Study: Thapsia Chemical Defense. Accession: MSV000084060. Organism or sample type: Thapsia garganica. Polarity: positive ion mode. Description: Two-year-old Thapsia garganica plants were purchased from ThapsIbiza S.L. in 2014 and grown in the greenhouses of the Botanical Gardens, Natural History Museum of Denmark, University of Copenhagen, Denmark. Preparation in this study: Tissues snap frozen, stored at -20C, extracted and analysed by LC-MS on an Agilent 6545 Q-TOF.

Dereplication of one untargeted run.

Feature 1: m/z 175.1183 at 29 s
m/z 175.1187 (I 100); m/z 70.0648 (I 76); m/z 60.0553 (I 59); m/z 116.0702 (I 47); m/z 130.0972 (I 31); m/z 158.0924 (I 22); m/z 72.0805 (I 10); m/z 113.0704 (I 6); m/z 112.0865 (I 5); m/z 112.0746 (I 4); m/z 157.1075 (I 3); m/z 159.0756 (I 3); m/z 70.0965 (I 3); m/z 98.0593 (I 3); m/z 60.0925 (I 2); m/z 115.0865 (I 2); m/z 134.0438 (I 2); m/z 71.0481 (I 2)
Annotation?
C6H14N4O2, seen as [M+H]+. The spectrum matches Arginine, N=C(N)NCCCC(N)C(=O)O (MSI level 2).
Peak formulas, by exact mass: 70.0648 = C4H8N+ loss of C2H7N3O2; 71.0481 = C4H7O+ loss of C2H8N4O; 72.0805 = C4H10N+ loss of C2H5N3O2; 98.0593 = C5H8NO+ loss of CH7N3O; 112.0865 = C5H10N3+ loss of CH5NO2; 113.0704 = C5H9N2O+ loss of CH6N2O; 115.0865 = C5H11N2O+ loss of CH4N2O; 116.0702 = C5H10NO2+ (*CCCC(N)C(=O)O); 130.0972 = C5H12N3O+ loss of CH3NO; 157.1075 = C6H13N4O+ loss of H2O; 158.0924 = C6H12N3O2+ loss of NH3; 175.1187 = precursor

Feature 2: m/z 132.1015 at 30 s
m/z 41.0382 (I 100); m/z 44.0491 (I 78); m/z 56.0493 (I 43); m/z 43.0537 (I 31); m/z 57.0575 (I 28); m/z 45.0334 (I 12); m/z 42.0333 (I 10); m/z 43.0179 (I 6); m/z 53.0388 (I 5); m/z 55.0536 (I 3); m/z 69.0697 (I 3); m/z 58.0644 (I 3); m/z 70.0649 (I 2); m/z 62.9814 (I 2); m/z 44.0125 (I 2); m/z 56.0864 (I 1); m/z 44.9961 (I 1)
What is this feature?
C6H14NO2+; most likely C6H13NO2 as [M+H]+. No structure assigned. Confidence 0.86.
Peak formulas, by exact mass: 41.0382 = C3H5+ loss of C3H9NO2; 42.0333 = C2H4N+ loss of C4H10O2; 43.0179 = C2H3O+ loss of C4H11NO; 43.0537 = C3H7+ loss of C3H7NO2; 44.0491 = C2H6N+ loss of C4H8O2; 45.0334 = C2H5O+ loss of C4H9NO; 53.0388 = C4H5+ loss of C2H9NO2; 56.0493 = C3H6N+ loss of C3H8O2
Ranked candidates for C6H13NO2 [M+H]+: 0.15 Leucine, CC(C)CC(N)C(=O)O; 0.06 Norleucine, CCCCC(N)C(=O)O; 0.79 none of these

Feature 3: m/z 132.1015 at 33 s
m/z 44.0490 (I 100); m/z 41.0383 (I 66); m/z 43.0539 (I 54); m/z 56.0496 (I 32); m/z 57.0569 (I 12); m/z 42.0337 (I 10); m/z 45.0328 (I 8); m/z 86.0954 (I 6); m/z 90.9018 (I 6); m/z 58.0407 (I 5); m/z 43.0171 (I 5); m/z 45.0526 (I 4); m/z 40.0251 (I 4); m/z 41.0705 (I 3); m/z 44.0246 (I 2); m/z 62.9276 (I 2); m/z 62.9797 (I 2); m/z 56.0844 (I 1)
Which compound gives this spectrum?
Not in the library, but it fragments like N,N-Bis(2-hydroxyethyl)formamide (O=CN(CCO)CCO) offset by -1.9793 = +CH2 -O. 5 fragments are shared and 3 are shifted. So [M+H]+ of C6H13NO2. The scaffold is a hypothesis.
Peak formulas, by exact mass: 41.0383 = C3H5+ loss of C3H9NO2; 42.0337 = C2H4N+ loss of C4H10O2; 43.0171 = C2H3O+ loss of C4H11NO; 43.0539 = C3H7+ loss of C3H7NO2; 44.0490 = C2H6N+ loss of C4H8O2; 45.0328 = C2H5O+ loss of C4H9NO; 56.0496 = C3H6N+ loss of C3H8O2

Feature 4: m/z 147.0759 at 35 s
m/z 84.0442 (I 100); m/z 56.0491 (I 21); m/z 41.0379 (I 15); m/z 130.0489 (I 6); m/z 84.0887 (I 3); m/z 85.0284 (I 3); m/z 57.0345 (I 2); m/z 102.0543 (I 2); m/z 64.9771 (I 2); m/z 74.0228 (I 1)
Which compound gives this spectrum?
Putatively Glutamine (C5H10N2O3, [M+H]+): C(CC(=N)O)C(N)C(=O)O.
Peak formulas, by exact mass: 41.0379 = C3H5+ loss of C2H6N2O3; 56.0491 = C3H6N+ loss of C2H5NO3; 84.0442 = C4H6NO+ loss of CH5NO2; 85.0284 = C4H5O2+ loss of CH6N2O; 130.0489 = C5H8NO3+ loss of NH3

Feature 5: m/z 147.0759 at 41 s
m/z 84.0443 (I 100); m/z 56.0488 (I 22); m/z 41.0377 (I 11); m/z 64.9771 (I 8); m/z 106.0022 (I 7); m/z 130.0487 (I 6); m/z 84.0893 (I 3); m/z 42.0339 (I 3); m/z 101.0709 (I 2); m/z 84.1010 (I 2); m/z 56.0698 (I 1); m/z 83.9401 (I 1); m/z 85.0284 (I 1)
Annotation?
Level 2: Glutamine | C5H10N2O3 | [M+H]+ | N=C(O)CCC(N)C(=O)O.
Peak formulas, by exact mass: 41.0377 = C3H5+ loss of C2H6N2O3; 56.0488 = C3H6N+ loss of C2H5NO3; 84.0443 = C4H6NO+ loss of CH5NO2; 85.0284 = C4H5O2+ loss of CH6N2O; 130.0487 = C5H8NO3+ loss of NH3

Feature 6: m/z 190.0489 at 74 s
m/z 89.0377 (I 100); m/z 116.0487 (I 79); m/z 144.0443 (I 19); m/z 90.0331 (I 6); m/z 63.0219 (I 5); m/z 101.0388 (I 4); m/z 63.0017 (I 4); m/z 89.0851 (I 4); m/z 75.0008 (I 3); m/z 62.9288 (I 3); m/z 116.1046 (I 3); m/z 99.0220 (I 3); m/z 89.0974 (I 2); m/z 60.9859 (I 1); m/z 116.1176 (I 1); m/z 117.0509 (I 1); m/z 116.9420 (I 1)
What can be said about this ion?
Level 2: Kynurenic acid | C10H7NO3 | [M+H]+ | O=C(O)c1cc(=O)c2ccccc2[nH]1.
Peak formulas, by exact mass: 63.0219 = C5H3+ loss of C5H5NO3; 89.0377 = C7H5+ loss of C3H3NO3; 90.0331 = C6H4N+ loss of C4H4O3; 101.0388 = C8H5+ loss of C2H3NO3; 116.0487 = C8H6N+ loss of C2H2O3; 144.0443 = C9H6NO+ loss of CH2O2

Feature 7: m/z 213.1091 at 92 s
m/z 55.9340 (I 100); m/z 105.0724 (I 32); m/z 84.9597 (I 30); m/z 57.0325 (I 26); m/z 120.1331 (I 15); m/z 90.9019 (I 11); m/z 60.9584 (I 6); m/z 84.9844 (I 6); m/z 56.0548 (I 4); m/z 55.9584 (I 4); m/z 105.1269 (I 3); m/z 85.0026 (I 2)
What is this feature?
Unknown.

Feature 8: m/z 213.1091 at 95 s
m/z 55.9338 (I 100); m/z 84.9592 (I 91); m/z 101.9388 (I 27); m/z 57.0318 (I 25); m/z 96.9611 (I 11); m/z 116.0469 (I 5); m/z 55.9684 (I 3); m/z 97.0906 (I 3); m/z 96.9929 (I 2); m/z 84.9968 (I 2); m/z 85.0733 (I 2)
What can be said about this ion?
Not annotated.

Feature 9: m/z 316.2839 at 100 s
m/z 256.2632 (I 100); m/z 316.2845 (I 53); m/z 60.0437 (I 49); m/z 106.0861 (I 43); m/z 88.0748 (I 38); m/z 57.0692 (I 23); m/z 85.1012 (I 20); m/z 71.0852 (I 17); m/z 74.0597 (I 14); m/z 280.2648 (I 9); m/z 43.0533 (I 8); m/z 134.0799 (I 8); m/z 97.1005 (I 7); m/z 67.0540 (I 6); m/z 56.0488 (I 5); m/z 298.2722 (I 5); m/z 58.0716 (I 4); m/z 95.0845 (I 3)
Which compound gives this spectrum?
The ion is C18H38NO3+. Confidence 0.99.
Peak formulas, by exact mass: 43.0533 = C3H7+; 56.0488 = C3H6N+; 57.0692 = C4H9+; 60.0437 = C2H6NO+; 67.0540 = C5H7+; 71.0852 = C5H11+; 74.0597 = C3H8NO+; 85.1012 = C6H13+; 88.0748 = C4H10NO+; 97.1005 = C7H13+; 106.0861 = C4H12NO2+; 134.0799 = C5H12NO3+ loss of C13H26; 256.2632 = C16H34NO+ loss of C2H4O2; 298.2722 = C18H36NO2+ loss of H2O; 316.2845 = precursor

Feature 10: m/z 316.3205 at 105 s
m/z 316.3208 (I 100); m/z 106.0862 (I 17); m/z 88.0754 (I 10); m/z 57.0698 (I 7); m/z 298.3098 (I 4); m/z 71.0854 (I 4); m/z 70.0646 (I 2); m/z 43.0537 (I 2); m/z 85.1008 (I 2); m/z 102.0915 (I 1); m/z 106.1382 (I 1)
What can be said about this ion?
The ion is C19H42NO2+. Confidence 1.00.
Peak formulas, by exact mass: 43.0537 = C3H7+; 57.0698 = C4H9+; 71.0854 = C5H11+; 85.1008 = C6H13+; 298.3098 = C19H40NO+ loss of H2O; 316.3208 = precursor

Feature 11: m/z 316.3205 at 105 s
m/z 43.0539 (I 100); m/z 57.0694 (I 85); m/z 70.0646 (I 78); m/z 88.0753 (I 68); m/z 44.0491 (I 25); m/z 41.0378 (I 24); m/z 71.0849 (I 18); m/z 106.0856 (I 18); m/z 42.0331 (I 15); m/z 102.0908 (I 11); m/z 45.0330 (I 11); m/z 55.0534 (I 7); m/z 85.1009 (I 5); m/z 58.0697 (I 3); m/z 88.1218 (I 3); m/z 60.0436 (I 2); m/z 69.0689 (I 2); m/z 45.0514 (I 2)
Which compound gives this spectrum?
C19H42NO2+; most likely C19H41NO2 as [M+H]+. No structure assigned. Confidence 0.94.
Peak formulas, by exact mass: 41.0378 = C3H5+; 42.0331 = C2H4N+; 43.0539 = C3H7+; 44.0491 = C2H6N+; 45.0330 = C2H5O+; 55.0534 = C4H7+; 57.0694 = C4H9+; 70.0646 = C4H8N+; 71.0849 = C5H11+; 85.1009 = C6H13+; 88.0753 = C4H10NO+; 102.0908 = C5H12NO+; 106.0856 = C4H12NO2+
Ranked candidates for C19H41NO2 [M+H]+: 0.44 2-[2-hydroxyethyl(pentadecyl)amino]ethanol, CCCCCCCCCCCCCCCN(CCO)CCO; 0.04 2-[2-hydroxyethyl(13-methyltetradecyl)amino]ethanol, CC(C)CCCCCCCCCCCCN(CCO)CCO; 0.52 none of these

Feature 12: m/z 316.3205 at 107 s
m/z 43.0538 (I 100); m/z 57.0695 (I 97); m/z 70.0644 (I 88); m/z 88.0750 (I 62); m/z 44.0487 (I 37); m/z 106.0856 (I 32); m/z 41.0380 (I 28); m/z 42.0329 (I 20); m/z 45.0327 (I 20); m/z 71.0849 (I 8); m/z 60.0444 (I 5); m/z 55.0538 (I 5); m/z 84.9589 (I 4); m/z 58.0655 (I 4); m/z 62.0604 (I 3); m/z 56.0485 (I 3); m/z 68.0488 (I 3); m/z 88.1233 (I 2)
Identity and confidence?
C19H42NO2+; most likely C19H41NO2 as [M+H]+. No structure assigned. Confidence 0.94.
Peak formulas, by exact mass: 41.0380 = C3H5+; 42.0329 = C2H4N+; 43.0538 = C3H7+; 44.0487 = C2H6N+; 45.0327 = C2H5O+; 55.0538 = C4H7+; 57.0695 = C4H9+; 60.0444 = C2H6NO+; 70.0644 = C4H8N+; 71.0849 = C5H11+; 88.0750 = C4H10NO+; 106.0856 = C4H12NO2+
Ranked candidates for C19H41NO2 [M+H]+: 0.44 2-[2-hydroxyethyl(pentadecyl)amino]ethanol, CCCCCCCCCCCCCCCN(CCO)CCO; 0.04 2-[2-hydroxyethyl(13-methyltetradecyl)amino]ethanol, CC(C)CCCCCCCCCCCCN(CCO)CCO; 0.52 none of these

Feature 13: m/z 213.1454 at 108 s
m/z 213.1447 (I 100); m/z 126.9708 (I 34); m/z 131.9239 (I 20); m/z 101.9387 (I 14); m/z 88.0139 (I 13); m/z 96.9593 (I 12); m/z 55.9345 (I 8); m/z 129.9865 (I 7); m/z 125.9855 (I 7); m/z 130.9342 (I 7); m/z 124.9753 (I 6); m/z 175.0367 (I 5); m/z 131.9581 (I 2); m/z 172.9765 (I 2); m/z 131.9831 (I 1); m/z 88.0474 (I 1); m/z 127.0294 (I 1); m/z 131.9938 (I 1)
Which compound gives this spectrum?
Unknown.

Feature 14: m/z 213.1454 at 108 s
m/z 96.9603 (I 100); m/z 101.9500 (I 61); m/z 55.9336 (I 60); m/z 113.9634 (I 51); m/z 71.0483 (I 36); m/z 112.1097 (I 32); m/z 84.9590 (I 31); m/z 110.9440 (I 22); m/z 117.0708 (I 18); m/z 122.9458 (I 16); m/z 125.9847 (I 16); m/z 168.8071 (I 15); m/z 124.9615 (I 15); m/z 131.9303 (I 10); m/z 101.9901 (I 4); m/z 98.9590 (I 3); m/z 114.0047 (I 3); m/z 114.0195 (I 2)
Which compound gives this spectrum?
Not annotated.

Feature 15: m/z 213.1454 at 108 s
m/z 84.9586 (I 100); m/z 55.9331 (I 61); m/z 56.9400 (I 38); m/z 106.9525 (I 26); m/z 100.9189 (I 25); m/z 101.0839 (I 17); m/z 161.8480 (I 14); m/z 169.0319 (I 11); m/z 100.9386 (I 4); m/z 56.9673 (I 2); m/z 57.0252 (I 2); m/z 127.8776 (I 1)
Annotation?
Unassigned.

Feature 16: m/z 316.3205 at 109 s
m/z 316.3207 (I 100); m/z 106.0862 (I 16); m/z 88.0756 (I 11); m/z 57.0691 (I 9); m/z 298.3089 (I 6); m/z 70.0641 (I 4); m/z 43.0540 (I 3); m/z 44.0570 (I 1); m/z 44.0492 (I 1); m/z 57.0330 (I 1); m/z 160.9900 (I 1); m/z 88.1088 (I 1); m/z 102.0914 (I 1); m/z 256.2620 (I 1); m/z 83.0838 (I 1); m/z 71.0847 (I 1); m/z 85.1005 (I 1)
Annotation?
The ion is C19H42NO2+. Confidence 1.00.
Peak formulas, by exact mass: 43.0540 = C3H7+; 57.0330 = C3H5O+; 57.0691 = C4H9+; 71.0847 = C5H11+; 256.2620 = C16H34NO+ loss of C3H8O; 298.3089 = C19H40NO+ loss of H2O; 316.3207 = precursor

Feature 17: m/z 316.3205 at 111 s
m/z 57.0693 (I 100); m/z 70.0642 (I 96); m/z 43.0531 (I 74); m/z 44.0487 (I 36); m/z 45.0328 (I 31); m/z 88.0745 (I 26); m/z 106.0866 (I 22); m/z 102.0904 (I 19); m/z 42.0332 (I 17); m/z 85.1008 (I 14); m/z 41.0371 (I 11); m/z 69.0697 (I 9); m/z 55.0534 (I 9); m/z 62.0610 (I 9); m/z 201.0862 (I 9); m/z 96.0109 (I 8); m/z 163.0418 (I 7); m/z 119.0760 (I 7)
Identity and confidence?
C19H42NO2+; most likely C19H41NO2 as [M+H]+. No structure assigned. Likely class: Organonitrogen compounds. Confidence 0.92.
Peak formulas, by exact mass: 42.0332 = C2H4N+; 43.0531 = C3H7+; 44.0487 = C2H6N+; 45.0328 = C2H5O+; 55.0534 = C4H7+; 57.0693 = C4H9+; 62.0610 = C2H8NO+; 69.0697 = C5H9+; 70.0642 = C4H8N+; 85.1008 = C6H13+; 88.0745 = C4H10NO+; 102.0904 = C5H12NO+; 106.0866 = C4H12NO2+
Ranked candidates for C19H41NO2 [M+H]+: 0.44 2-[2-hydroxyethyl(pentadecyl)amino]ethanol, CCCCCCCCCCCCCCCN(CCO)CCO; 0.04 2-[2-hydroxyethyl(13-methyltetradecyl)amino]ethanol, CC(C)CCCCCCCCCCCCN(CCO)CCO; 0.52 none of these

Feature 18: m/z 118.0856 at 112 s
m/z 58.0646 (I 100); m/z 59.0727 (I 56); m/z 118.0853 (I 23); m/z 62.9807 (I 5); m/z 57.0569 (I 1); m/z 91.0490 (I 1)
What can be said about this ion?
The ion is C5H12NO2+. Confidence 1.00.
Peak formulas, by exact mass: 58.0646 = C3H8N+ loss of C2H4O2; 118.0853 = precursor

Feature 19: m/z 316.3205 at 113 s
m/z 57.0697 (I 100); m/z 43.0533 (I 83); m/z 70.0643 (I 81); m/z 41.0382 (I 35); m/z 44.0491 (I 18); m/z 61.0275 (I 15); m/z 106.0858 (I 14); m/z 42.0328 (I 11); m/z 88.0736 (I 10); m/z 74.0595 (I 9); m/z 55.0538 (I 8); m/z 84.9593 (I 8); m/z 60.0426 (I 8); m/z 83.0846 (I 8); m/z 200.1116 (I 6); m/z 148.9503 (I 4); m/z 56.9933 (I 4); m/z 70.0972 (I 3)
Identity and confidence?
C19H42NO2+; most likely C19H41NO2 as [M+H]+. No structure assigned. Likely class: Organonitrogen compounds. Confidence 0.92.
Peak formulas, by exact mass: 41.0382 = C3H5+; 42.0328 = C2H4N+; 43.0533 = C3H7+; 44.0491 = C2H6N+; 55.0538 = C4H7+; 57.0697 = C4H9+; 61.0275 = C2H5O2+; 70.0643 = C4H8N+; 74.0595 = C3H8NO+; 83.0846 = C6H11+; 106.0858 = C4H12NO2+
Ranked candidates for C19H41NO2 [M+H]+: 0.44 2-[2-hydroxyethyl(pentadecyl)amino]ethanol, CCCCCCCCCCCCCCCN(CCO)CCO; 0.04 2-[2-hydroxyethyl(13-methyltetradecyl)amino]ethanol, CC(C)CCCCCCCCCCCCN(CCO)CCO; 0.52 none of these

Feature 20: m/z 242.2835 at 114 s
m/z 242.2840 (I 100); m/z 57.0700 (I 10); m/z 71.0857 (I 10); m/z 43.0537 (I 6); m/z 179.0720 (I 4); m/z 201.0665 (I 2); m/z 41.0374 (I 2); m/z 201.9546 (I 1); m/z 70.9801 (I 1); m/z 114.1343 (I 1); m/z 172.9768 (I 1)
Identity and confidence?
The ion is C16H36N+. Confidence 1.00.
Peak formulas, by exact mass: 41.0374 = C3H5+; 43.0537 = C3H7+ loss of C13H29N; 57.0700 = C4H9+ loss of C12H27N; 71.0857 = C5H11+ loss of C11H25N; 242.2840 = precursor
